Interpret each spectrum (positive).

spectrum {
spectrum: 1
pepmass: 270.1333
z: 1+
70.066 -> 5 "C4H8N+"
93.070 -> 5 "C7H9+ (C6H11NO5 lost)"
121.065 -> 100 "C8H9O+ (C5H11NO4 lost)"
132.066 -> 14 "C5H10NO3+ (C8H10O2 lost)"
136.062 -> 6
252.123 -> 71 "C13H18NO4+ (H2O lost)"
253.121 -> 6
270.135 -> 15 "C13H20NO5+ (precursor)"
}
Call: C13H20NO5+; most likely C13H19NO5 as [M+H]+. No structure assigned. tR 0.4 min.

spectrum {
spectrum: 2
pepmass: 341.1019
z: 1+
56.040 -> 4
58.996 -> 6
70.898 -> 4
78.062 -> 4
78.088 -> 4
87.050 -> 5
123.044 -> 6 "C7H7O2+"
165.825 -> 6
205.065 -> 6 "C15H9O+ (C4H8O5 lost)"
225.053 -> 5
227.021 -> 5
233.061 -> 8
234.069 -> 9
237.091 -> 49 "C16H13O2+ (C3H4O4 lost)"
250.062 -> 10
253.139 -> 6
263.070 -> 7 "C17H11O3+ (C2H6O3 lost)"
265.086 -> 100 "C17H13O3+ (C2H4O3 lost)"
266.089 -> 11
275.962 -> 6
282.088 -> 12 "C17H14O4+•"
291.065 -> 20 "C18H11O4+ (CH6O2 lost)"
297.112 -> 29 "C18H17O4+ (CO2 lost)"
323.092 -> 42 "C19H15O5+ (H2O lost)"
}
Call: C19H17O6+; most likely C19H16O6 as [M+H]+. No structure assigned. tR 2.8 min.

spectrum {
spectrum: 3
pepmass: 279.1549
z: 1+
75.043 -> 4
81.034 -> 17 "C5H5O+ (C6H18N2O5 lost)"
82.065 -> 9 "C5H8N+ (C6H15NO6 lost)"
84.081 -> 100 "C5H10N+ (C6H13NO6 lost)"
96.044 -> 11 "C5H6NO+ (C6H17NO5 lost)"
98.060 -> 7 "C5H8NO+ (C6H15NO5 lost)"
107.850 -> 4
112.973 -> 4
128.071 -> 71 "C6H10NO2+ (C5H13NO4 lost)"
130.086 -> 44 "C6H12NO2+ (C5H11NO4 lost)"
132.065 -> 4 "C5H10NO3+ (C6H13NO3 lost)"
147.112 -> 7 "C6H15N2O2+ (C5H8O4 lost)"
149.121 -> 4
164.108 -> 7 "C10H14NO+ (CH9NO5 lost)"
164.930 -> 4
180.102 -> 7 "C10H14NO2+ (CH9NO4 lost)"
181.788 -> 4
222.921 -> 14
225.124 -> 31 "C11H17N2O3+ (3 H2O lost)"
243.135 -> 11 "C11H19N2O4+ (2 H2O lost)"
250.917 -> 13
261.144 -> 6 "C11H21N2O5+ (H2O lost)"
279.155 -> 20 "C11H23N2O6+ (precursor)"
}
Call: C11H23N2O6+; most likely C11H22N2O6 as [M+H]+. No structure assigned. Likely class: Carboxylic acids and derivatives. tR 0.2 min.
Possible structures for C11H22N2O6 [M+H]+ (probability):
NC(CCCCNCC(=O)C(O)C(O)CO)C(=O)O: 0.40
NC(CCCCNCC1(O)OCC(O)C1O)C(=O)O: 0.23
not listed: 0.37

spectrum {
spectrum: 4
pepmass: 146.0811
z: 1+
55.055 -> 11 "C4H7+ (C2H5NO3 lost)"
58.066 -> 17 "C3H8N+ (C3H4O3 lost)"
60.056 -> 4
70.066 -> 4 "C4H8N+ (C2H4O3 lost)"
72.045 -> 7 "C3H6NO+ (C3H6O2 lost)"
74.060 -> 18 "C3H8NO+ (C3H4O2 lost)"
83.049 -> 6 "C5H7O+ (CH5NO2 lost)"
84.081 -> 24 "C5H10N+ (CH2O3 lost)"
86.060 -> 89 "C4H8NO+ (C2H4O2 lost)"
87.044 -> 10 "C4H7O2+ (C2H5NO lost)"
100.076 -> 5 "C5H10NO+ (CH2O2 lost)"
100.112 -> 24
101.060 -> 36 "C5H9O2+ (CH3NO lost)"
128.071 -> 38 "C6H10NO2+ (H2O lost)"
128.107 -> 12
130.086 -> 6
146.081 -> 100 "C6H12NO3+ (precursor)"
}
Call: C6H12NO3+; most likely C6H11NO3 as [M+H]+. No structure assigned. tR 0.3 min.
Possible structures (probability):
5-(methylaminomethyl)oxolane-2,3,4-triol, CNCC1OC(O)C(O)C1O as [M+H-H2O]+: 0.06
2-methyl-2,3,4,5-tetrahydropyridine-3,4,5-triol, CC1N=CC(O)C(O)C1O as [M+H]+: 0.04
4-(methylamino)oxane-2,3,5-triol, CNC1C(O)COC(O)C1O as [M+H-H2O]+: 0.03
not listed: 0.87

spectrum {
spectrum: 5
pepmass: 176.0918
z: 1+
55.055 -> 8 "C4H7+ (C3H7NO4 lost)"
56.050 -> 4 "C3H6N+ (C4H8O4 lost)"
58.066 -> 9 "C3H8N+ (C4H6O4 lost)"
60.056 -> 35
70.065 -> 52 "C4H8N+ (C3H6O4 lost)"
71.069 -> 5
72.045 -> 9 "C3H6NO+ (C4H8O3 lost)"
72.081 -> 5 "C4H10N+ (C3H4O4 lost)"
74.060 -> 18 "C3H8NO+ (C4H6O3 lost)"
76.076 -> 7 "C3H10NO+ (C4H4O3 lost)"
83.049 -> 5 "C5H7O+ (C2H7NO3 lost)"
85.028 -> 5 "C4H5O2+ (C3H9NO2 lost)"
86.060 -> 33 "C4H8NO+ (C3H6O3 lost)"
87.044 -> 5 "C4H7O2+ (C3H7NO2 lost)"
88.076 -> 4 "C4H10NO+ (C3H4O3 lost)"
97.028 -> 15 "C5H5O2+ (C2H9NO2 lost)"
98.060 -> 18 "C5H8NO+ (C2H6O3 lost)"
100.076 -> 4 "C5H10NO+ (C2H4O3 lost)"
101.060 -> 19 "C5H9O2+ (C2H5NO2 lost)"
110.060 -> 14 "C6H8NO+ (CH6O3 lost)"
112.076 -> 15 "C6H10NO+ (CH2O2 + H2O lost)"
112.087 -> 4
112.112 -> 7
113.071 -> 4
114.055 -> 6 "C5H8NO2+ (C2H6O2 lost)"
116.071 -> 42 "C5H10NO2+ (C2H4O2 lost)"
117.055 -> 3 "C5H9O3+ (C2H5NO lost)"
117.074 -> 3
130.098 -> 12
140.071 -> 12 "C7H10NO2+ (2 H2O lost)"
140.107 -> 23
143.058 -> 4
158.081 -> 81 "C7H12NO3+ (H2O lost)"
158.117 -> 6
176.092 -> 100 "C7H14NO4+ (precursor)"
}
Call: C7H14NO4+; most likely C7H13NO4 as [M+H]+. No structure assigned. Likely class: Carboxylic acids and derivatives. tR 0.3 min.
Possible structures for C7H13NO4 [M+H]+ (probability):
Spermidic acid, O=C(O)CCCNCCC(=O)O: 0.14
CC(CC(=O)O)NC(C)C(=O)O: 0.05
not listed: 0.81

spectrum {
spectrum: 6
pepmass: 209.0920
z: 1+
55.055 -> 8 "C4H7+ (C6H6N2O3 lost)"
83.049 -> 6 "C5H7O+ (C5H6N2O2 lost)"
86.060 -> 5 "C4H8NO+ (C6H5NO2 lost)"
87.044 -> 21 "C4H7O2+ (C6H6N2O lost)"
94.065 -> 4 "C6H8N+ (C4H5NO3 lost)"
101.060 -> 19 "C5H9O2+ (C5H4N2O lost)"
109.076 -> 17 "C6H9N2+ (C4H4O3 lost)"
110.060 -> 9 "C6H8NO+ (C4H5NO2 lost)"
119.060 -> 13 "C7H7N2+ (C3H6O3 lost)"
123.055 -> 11 "C6H7N2O+ (C4H6O2 lost)"
123.092 -> 6 "C7H11N2+ (C3H2O3 lost)"
125.035 -> 5 "C5H5N2O2+ (C5H8O lost)"
148.063 -> 5
149.071 -> 5 "C8H9N2O+ (C2H4O2 lost)"
150.055 -> 81 "C8H8NO2+ (C2H5NO lost)"
161.071 -> 6 "C9H9N2O+ (CH4O2 lost)"
163.050 -> 4 "C8H7N2O2+ (C2H6O lost)"
163.086 -> 7 "C9H11N2O+ (CH2O2 lost)"
164.070 -> 7 "C9H10NO2+ (CH3NO lost)"
165.103 -> 3 "C9H13N2O+ (CO2 lost)"
173.071 -> 5 "C10H9N2O+ (2 H2O lost)"
191.081 -> 12 "C10H11N2O2+ (H2O lost)"
192.065 -> 11 "C10H10NO3+ (NH3 lost)"
192.101 -> 4
193.098 -> 4
209.092 -> 100 "C10H13N2O3+ (precursor)"
}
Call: The ion is C10H13N2O3+. tR 0.4 min.

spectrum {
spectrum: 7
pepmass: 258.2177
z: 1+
84.081 -> 7 "C5H10N+ (C8H18N2O2 lost)"
100.076 -> 56 "C5H10NO+ (C8H18N2O lost)"
114.091 -> 12 "C6H12NO+ (C7H16N2O lost)"
128.070 -> 6 "C6H10NO2+ (C7H18N2 lost)"
128.107 -> 80 "C7H14NO+ (C6H14N2O lost)"
129.102 -> 5 "C6H13N2O+ (C7H15NO lost)"
140.069 -> 14
241.191 -> 8 "C13H25N2O2+ (NH3 lost)"
258.218 -> 100 "C13H28N3O2+ (precursor)"
}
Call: C13H28N3O2+; most likely C13H27N3O2 as [M+H]+. No structure assigned. tR 0.5 min.
Possible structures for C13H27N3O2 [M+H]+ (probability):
CCCC(=O)NCCCCNCCCNC(C)=O (in silico): 0.12
CCCC(=O)NCCCNCCCCNC(C)=O (in silico): 0.07
not listed: 0.81

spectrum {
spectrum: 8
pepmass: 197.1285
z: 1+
55.055 -> 7 "C4H7+ (C6H10N2O2 lost)"
59.049 -> 6 "C3H7O+ (C7H10N2O lost)"
72.082 -> 5 "C4H10N+ (C6H7NO2 lost)"
72.901 -> 5
83.050 -> 5 "C5H7O+ (C5H10N2O lost)"
84.045 -> 8 "C4H6NO+ (C6H11NO lost)"
84.081 -> 6 "C5H10N+ (C5H7NO2 lost)"
86.097 -> 6 "C5H12N+ (C5H5NO2 lost)"
87.044 -> 14 "C4H7O2+ (C6H10N2 lost)"
96.044 -> 21 "C5H6NO+ (C5H11NO lost)"
97.076 -> 16 "C5H9N2+ (C5H8O2 lost)"
101.060 -> 15 "C5H9O2+ (C5H8N2 lost)"
111.092 -> 9 "C6H11N2+ (C4H6O2 lost)"
131.003 -> 7
138.055 -> 7 "C7H8NO2+ (C3H9N lost)"
150.091 -> 12 "C9H12NO+ (CH5NO lost)"
152.071 -> 16 "C8H10NO2+ (C2H7N lost)"
154.086 -> 7 "C8H12NO2+ (C2H5N lost)"
178.087 -> 15
179.081 -> 8
179.118 -> 19 "C10H15N2O+ (H2O lost)"
197.128 -> 100 "C10H17N2O2+ (precursor)"
}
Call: The ion is C10H17N2O2+. tR 0.5 min.

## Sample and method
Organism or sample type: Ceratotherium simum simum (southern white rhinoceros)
Instrument: Q Exactive
Study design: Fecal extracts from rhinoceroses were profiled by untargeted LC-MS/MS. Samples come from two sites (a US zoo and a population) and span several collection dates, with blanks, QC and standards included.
Sample metadata: extract: methanol-water (1:1); sex: female; latitude and longitude as deposited: 32.88 N, 117.23 W; health: healthy; material: feces; setting: zoo; method: C18 reverse phase, positive ESI, Q Exactive
Project: SD Zoo - Rhino fecal samples 2019
Keywords: Rhino, fecal
